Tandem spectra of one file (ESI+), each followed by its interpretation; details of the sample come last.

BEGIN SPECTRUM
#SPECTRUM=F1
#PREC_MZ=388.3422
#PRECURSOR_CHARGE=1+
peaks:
129.055 100 C6H9O3+
147.065 48 C6H11O4+
111.044 31 C6H7O2+
101.060 28 C5H9O2+
71.086 19 C5H11+
57.071 18 C4H9+
148.106 13
202.157 13
72.930 11
72.942 11
END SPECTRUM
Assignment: Ion formula C22H46NO4+; adduct and structure open. Likely class: Fatty Acyls. Estimated probability 1.00. Retention 230 s. CE 30.

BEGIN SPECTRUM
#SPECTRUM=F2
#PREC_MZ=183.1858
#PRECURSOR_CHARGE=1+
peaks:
183.186 100 precursor
71.086 18 C5H11+
100.113 14 C6H14N+
86.097 12 C5H12N+
123.081 12
98.097 12 C6H12N+
113.108 7 C6H13N2+
84.082 5 C5H10N+
165.139 3
83.086 3 C6H11+
END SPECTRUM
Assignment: Ion formula C11H23N2+; adduct and structure open. Estimated probability 0.95. Retention 234 s. CE 30.
Ranked candidates for C11H22N2 [M+H]+: 10% N,N'-dipentylmethanediimine, CCCCCN=C=NCCCCC; 90% something else

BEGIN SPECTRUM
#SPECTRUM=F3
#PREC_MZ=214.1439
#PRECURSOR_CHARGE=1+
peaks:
214.143 100 precursor
156.102 78 C8H14NO2+
168.138 50
110.097 35 C7H12N+
88.040 19 C3H6NO2+
123.008 16
END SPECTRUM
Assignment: C11H20NO3+; most likely C11H19NO3 as [M+H]+. No structure assigned. Likely class: Carboxylic acids and derivatives. Estimated probability 0.98. Retention 234 s. CE 30.
Ranked candidates for C11H19NO3 [M+H]+: 20% CC(=O)CC(C)NC1(C(=O)O)CCCC1 (in silico); 80% something else

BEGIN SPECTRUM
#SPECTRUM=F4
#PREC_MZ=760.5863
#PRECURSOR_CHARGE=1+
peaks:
184.073 100 C5H15NO4P+
198.137 8
361.824 8
347.351 7
475.293 7
309.737 7
121.984 7
END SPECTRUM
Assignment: phosphatidylcholine; PC 34:1; C42H82NO8P; [M+H]+. Sum composition; the individual chains are not resolved. Retention 235 s. CE 30.

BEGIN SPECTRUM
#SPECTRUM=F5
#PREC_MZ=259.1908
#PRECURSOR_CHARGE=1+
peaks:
111.044 100 C6H7O2+
101.061 62 C5H9O2+
129.055 56 C6H9O3+
55.997 34
END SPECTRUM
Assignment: C14H27O4+; most likely C14H26O4 as [M+H]+. No structure assigned. Estimated probability 0.99. Retention 236 s. CE 30.
Ranked candidates for C14H26O4 [M+H]+: 28% dibutyladipate, CCCCOC(=O)CCCCC(=O)OCCCC; 8% Diisobutyl adipate, CC(C)COC(=O)CCCCC(=O)OCC(C)C; 3% Mono(2-ethylhexyl) adipate, CCCCC(CC)COC(=O)CCCCC(=O)O; 61% something else

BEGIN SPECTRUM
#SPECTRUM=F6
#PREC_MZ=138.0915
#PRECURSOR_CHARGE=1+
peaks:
138.091 100 precursor
96.081 2 C6H10N+
109.089 1
93.071 1 C7H9+
121.101 1
82.066 1 C5H8N+
62.958 1
END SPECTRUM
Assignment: Ion formula C8H12NO+; adduct and structure open. Estimated probability 0.96. Retention 241 s. CE 30.

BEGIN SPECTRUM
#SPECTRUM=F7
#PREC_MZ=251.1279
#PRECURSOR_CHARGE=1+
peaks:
149.023 100 C8H5O3+
59.050 70 C3H7O+
180.832 13
98.985 13
151.001 12
70.883 10
63.925 9
END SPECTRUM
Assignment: C14H19O4+; most likely C14H18O4 as [M+H]+. No structure assigned. Estimated probability 0.96. Retention 244 s. CE 30.
Ranked candidates for C14H18O4 [M+H]+: 14% Dipropyl phthalate, CCCOC(=O)c1ccccc1C(=O)OCCC; 7% 2-O-butyl 1-O-ethyl benzene-1,2-dicarboxylate, CCCCOC(=O)c1ccccc1C(=O)OCC; 4% Diisopropyl phthalate, CC(C)OC(=O)c1ccccc1C(=O)OC(C)C; 75% something else

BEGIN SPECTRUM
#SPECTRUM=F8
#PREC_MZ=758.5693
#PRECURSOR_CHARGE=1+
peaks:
184.074 100 C5H15NO4P+
86.097 8 C5H12N+
559.371 4
90.054 3
END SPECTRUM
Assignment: Lipid PC 34:2 (C42H80NO8P, [M+H]+); chains and positions are not fixed. Estimated probability 0.91. Retention 251 s. CE 30.

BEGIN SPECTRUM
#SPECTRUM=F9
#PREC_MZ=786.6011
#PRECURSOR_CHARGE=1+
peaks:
184.073 100 C5H15NO4P+
86.097 15 C5H12N+
588.111 14
719.595 13 C41H84O7P+
773.488 12
706.008 12
134.934 12
144.181 11
97.101 11
100.992 11
END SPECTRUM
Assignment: [M+H]+ of PC 36:2, C44H84NO8P (rule-based lipid annotation). Retention 253 s. CE 30.

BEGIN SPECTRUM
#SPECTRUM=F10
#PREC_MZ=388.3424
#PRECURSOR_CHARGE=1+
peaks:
129.055 100 C6H9O3+
147.065 85 C6H11O4+
111.045 40 C6H7O2+
101.060 30 C5H9O2+
197.107 13
57.983 12
78.038 10
END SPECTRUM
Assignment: Di(2-ethylhexyl) adipate, CCCCC(CC)COC(=O)CCCCC(=O)OCC(CC)CCCC; C22H42O4, [M+NH4]+. No standard was run. Likely class: Fatty Acyls. Estimated probability 0.91. Retention 257 s. CE 30.
Ranked candidates for C22H42O4 [M+NH4]+: 91% Di(2-ethylhexyl) adipate, CCCCC(CC)COC(=O)CCCCC(=O)OCC(CC)CCCC; 9% something else

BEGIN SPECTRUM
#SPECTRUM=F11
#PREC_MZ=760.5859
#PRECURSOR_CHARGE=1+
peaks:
184.073 100 C5H15NO4P+
477.521 7
511.727 7
607.562 7
735.623 7
86.097 7 C5H12N+
167.200 7
326.834 7
356.143 7
112.088 6
END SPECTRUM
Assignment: PC 34:1, C42H82NO8P, [M+H]+; phosphatidylcholine by its class-specific fragments. Retention 264 s. CE 30.

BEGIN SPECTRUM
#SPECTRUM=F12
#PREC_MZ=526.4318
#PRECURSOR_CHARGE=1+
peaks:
89.060 100
133.086 74
71.086 33 C5H11+
57.071 26 C4H9+
288.154 21
142.133 19
90.863 17
END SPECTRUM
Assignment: C27H60NO8+; most likely C27H56O8 as [M+NH4]+. No structure assigned. Likely class: Organooxygen compounds. Estimated probability 0.94. Retention 269 s. CE 30.
Ranked candidates for C27H56O8 [M+NH4]+: 62% CCCCCCCCCCCCCOCCOCCOCCOCCOCCOCCOCCO; 4% CC(C)CCCCCCCCCCOCCOCCOCCOCCOCCOCCOCCO; 34% something else

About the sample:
Organism: Homo sapiens
MS platform: Thermo Q Exactive Orbitrap
Material: whole blood
Extract: methanol
Method: reversed-phase C18, positive mode
Clinical group: MSUD after liver transplant
Sample: disease state: MSUD with transplant; sample source: Whole blood
Title: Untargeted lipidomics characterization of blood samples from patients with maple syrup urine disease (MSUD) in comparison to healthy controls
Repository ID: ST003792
